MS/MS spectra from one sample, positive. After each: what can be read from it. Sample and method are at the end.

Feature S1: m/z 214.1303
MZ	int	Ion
60.0562	7
70.0655	9	C4H8N+
72.0811	9	C4H10N+
84.0809	5	C5H10N+
86.0966	4
127.0868	17	C6H11N2O+ (loss of C2H5N3O)
154.0977	6	C7H12N3O+ (loss of CH4N2O)
155.0818	100	C7H11N2O2+ (loss of CH5N3)
197.1037	20	C8H13N4O2+ (loss of NH3)
214.1302	96	precursor
ID: Likely formula C8H15N5O2 ([M+H]+, ion C8H16N5O2+). Likely class: Carboxylic acids and derivatives. Retention time: 0.6 min.
Candidates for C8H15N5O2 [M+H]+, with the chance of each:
- 2-[3-[(2S)-3,6-dioxopiperazin-2-yl]propyl]guanidine, NC(N)=NCCCC1NC(=O)CNC1=O 0.40
- CNC(=O)C(CCCN=C(N)N)N=C=O 0.07
- none of these 0.53

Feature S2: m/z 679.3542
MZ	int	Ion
70.0655	13	C4H8N+
110.0714	100	C5H8N3+
147.0767	13	C5H11N2O3+
155.0930	32	C6H11N4O+
244.1300	38
249.0989	28	C11H13N4O3+
266.1256	39	C11H16N5O3+
305.1363	13	C13H17N6O3+
408.2365	13	C18H30N7O4+
436.2318	16	C19H30N7O5+
ID: Likely formula C29H46N10O9 ([M+H]+, ion C29H47N10O9+). Retention time: 1.2 min.
Candidates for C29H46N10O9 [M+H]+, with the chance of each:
- CC(C)CC(NC(=O)CNC(=O)C(CCC(N)=O)NC(=O)C(N)Cc1cnc[nH]1)C(=O)N1CCCC1C(=O)NC(CCC(N)=O)C(=O)O 0.30
- CCC(C)C(NC(=O)CNC(=O)C(CCC(N)=O)NC(=O)C(N)Cc1cnc[nH]1)C(=O)N1CCCC1C(=O)NC(CCC(N)=O)C(=O)O (in silico) 0.05
- none of these 0.65

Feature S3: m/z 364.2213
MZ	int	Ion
70.0655	6	C4H8N+
72.0810	2
86.0967	4	C5H12N+
120.0812	3	C8H10N+
138.0528	13	C5H9NNaO2+
154.0844	17	C6H13NNaO2+
233.1263	8	C11H18N2NaO2+
251.1372	64	C11H20N2NaO3+
364.2213	100	precursor
ID: Likely formula C17H31N3O4 ([M+Na]+, ion C17H31N3NaO4+). Retention time: 3.9 min.
Candidates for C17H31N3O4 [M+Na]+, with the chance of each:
- diprotin A, CCC(C)C(N)C(=O)N1CCCC1C(=O)NC(C(=O)O)C(C)CC 0.13
- none of these 0.87

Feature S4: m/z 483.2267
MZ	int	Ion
70.0656	19	C4H8N+
86.0968	8	C5H12N+
138.0529	12	C5H9NNaO2+
229.0621	27
269.0937	7	C10H18N2NaO3S+
273.0882	21
326.1146	43	C12H21N3NaO4S+
370.1406	47	C14H25N3NaO5S+
439.2003	19
483.2263	100	precursor
ID: Likely formula C20H36N4O6S ([M+Na]+, ion C20H36N4NaO6S+). Retention time: 4.0 min.
Candidates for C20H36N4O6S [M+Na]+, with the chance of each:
- CSCCC(NC(=O)C(N)C(C)O)C(=O)N1CCCC1C(=O)NC(CC(C)C)C(=O)O (in silico) 0.06
- CCC(C)C(NC(=O)C1CCCN1C(=O)C(CCSC)NC(=O)C(N)C(C)O)C(=O)O (in silico) 0.05
- none of these 0.89

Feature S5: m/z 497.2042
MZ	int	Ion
70.0656	25	C4H8N+
86.0970	8	C5H12N+
138.0531	13	C5H9NNaO2+
172.0406	16	C5H11NNaO2S+
251.1374	19	C11H20N2NaO3+
269.0934	68
287.0673	23	C9H16N2NaO5S+
382.1775	62	C16H29N3NaO4S+
384.1208	50	C14H23N3NaO6S+
497.2050	100	precursor
ID: Likely formula C20H34N4O7S ([M+Na]+, ion C20H34N4NaO7S+). Retention time: 4.3 min.
Candidates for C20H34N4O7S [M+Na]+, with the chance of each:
- CCC(C)C(NC(=O)C1CCCN1C(=O)C(CCSC)NC(=O)C(N)CC(=O)O)C(=O)O (in silico) 0.08
- CSCCC(NC(=O)C(N)CC(=O)O)C(=O)N1CCCC1C(=O)NC(CC(C)C)C(=O)O (in silico) 0.06
- none of these 0.86

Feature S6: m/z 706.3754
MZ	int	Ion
70.0654	39	C4H8N+
86.0966	18	C5H12N+
180.0264	15
265.1170	11
350.2054	23	C16H29N3NaO4+
375.2374	100
375.2811	12	C26H35N2+
447.2209	18
464.2481	29
706.3746	13	precursor
ID: Likely formula C31H53N7O10 ([M+Na]+, ion C31H53N7NaO10+). This ion alone may not settle the call. Retention time: 4.6 min.

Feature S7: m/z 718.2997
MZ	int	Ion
70.0655	71	C4H8N+
86.0966	5	C5H12N+
120.0810	19	C8H10N+
136.0759	54	C8H10NO+
183.1494	7	C10H19N2O+
211.1451	7
245.1136	100	C10H17N2O5+
283.1443	22	C17H19N2O2+
311.1394	11	C18H19N2O3+
408.1768	9
ID: C36H41FN7O8+ fits the precursor and fragments; [M+H]+ of C36H40FN7O8. Structure not assigned. Retention time: 4.9 min.

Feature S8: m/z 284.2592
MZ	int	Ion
57.0705	72	C4H9+
71.0860	60	C5H11+
81.0701	100	C6H9+
95.0857	54	C7H11+
109.1016	54	C8H13+
141.1276	68	C9H17O+
231.2113	63	C17H27+ (loss of 2 H2O + NH3)
243.1360	89
249.2213	53	C17H29O+ (loss of H2O + NH3)
284.2598	61	precursor
ID: The ion is C17H34NO2+. Retention time: 11.0 min.

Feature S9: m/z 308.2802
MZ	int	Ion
57.0705	15	C4H9+
71.0860	24	C5H11+
85.1014	29	C6H13+
89.0599	100
90.9768	4
107.0706	4	C4H11O3+
133.0862	32
151.0967	75	C6H15O4+
220.9072	6
291.2533	30	C16H35O4+ (loss of NH3)
ID: Likely formula C16H34O4 ([M+NH4]+, ion C16H38NO4+). Retention time: 11.1 min.
Candidates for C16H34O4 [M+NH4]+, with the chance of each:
- 2-[2-(2-decoxyethoxy)ethoxy]ethanol, CCCCCCCCCCOCCOCCOCCO 0.49
- 2-[2-[2-(8-methylnonoxy)ethoxy]ethoxy]ethanol, CC(C)CCCCCCCOCCOCCOCCO 0.14
- 2-[2-[2-(3-methylnonoxy)ethoxy]ethoxy]ethanol, CCCCCCC(C)CCOCCOCCOCCO 0.06
- 2-[2-[2-(7-methylnonoxy)ethoxy]ethoxy]ethanol, CCC(C)CCCCCCOCCOCCOCCO 0.04
- none of these 0.27

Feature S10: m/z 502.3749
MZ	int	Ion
57.0705	13	C4H9+
71.0860	36	C5H11+
85.1016	22	C6H13+
89.0599	100
121.0650	43	C8H9O+
133.0861	53
165.0914	31	C10H13O2+
247.2064	19	C17H27O+
291.2335	28
359.2071	30	C18H31O7+
ID: The ion is C27H52NO7+. Retention time: 11.4 min.

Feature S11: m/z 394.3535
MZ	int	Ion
89.0599	72
107.0702	7	C4H11O3+
133.0861	37
151.0965	6	C6H15O4+
177.1127	7
195.1230	100	C8H19O5+
ID: Likely formula C21H44O5 ([M+NH4]+, ion C21H48NO5+). Retention time: 11.7 min.
Candidates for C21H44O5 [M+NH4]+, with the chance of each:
- 2-[2-[2-(2-tridecoxyethoxy)ethoxy]ethoxy]ethanol, CCCCCCCCCCCCCOCCOCCOCCOCCO 0.13
- 2-[2-[2-(2-tridecan-7-yloxyethoxy)ethoxy]ethoxy]ethanol, CCCCCCC(CCCCCC)OCCOCCOCCOCCO 0.06
- CCCCCCCCCCCC(C)OCCOCCOCCOCCO (in silico) 0.04
- none of these 0.77

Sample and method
Organism or sample type: Flavonifractor plautii
Instrument: Q Exactive
Study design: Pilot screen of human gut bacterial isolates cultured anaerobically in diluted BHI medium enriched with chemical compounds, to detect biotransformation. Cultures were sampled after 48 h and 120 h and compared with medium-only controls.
Extract: methanol-water (1:1)
Method: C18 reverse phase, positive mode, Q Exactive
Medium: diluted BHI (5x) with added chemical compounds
Setting: anaerobic culture
Time: 48 h
Project: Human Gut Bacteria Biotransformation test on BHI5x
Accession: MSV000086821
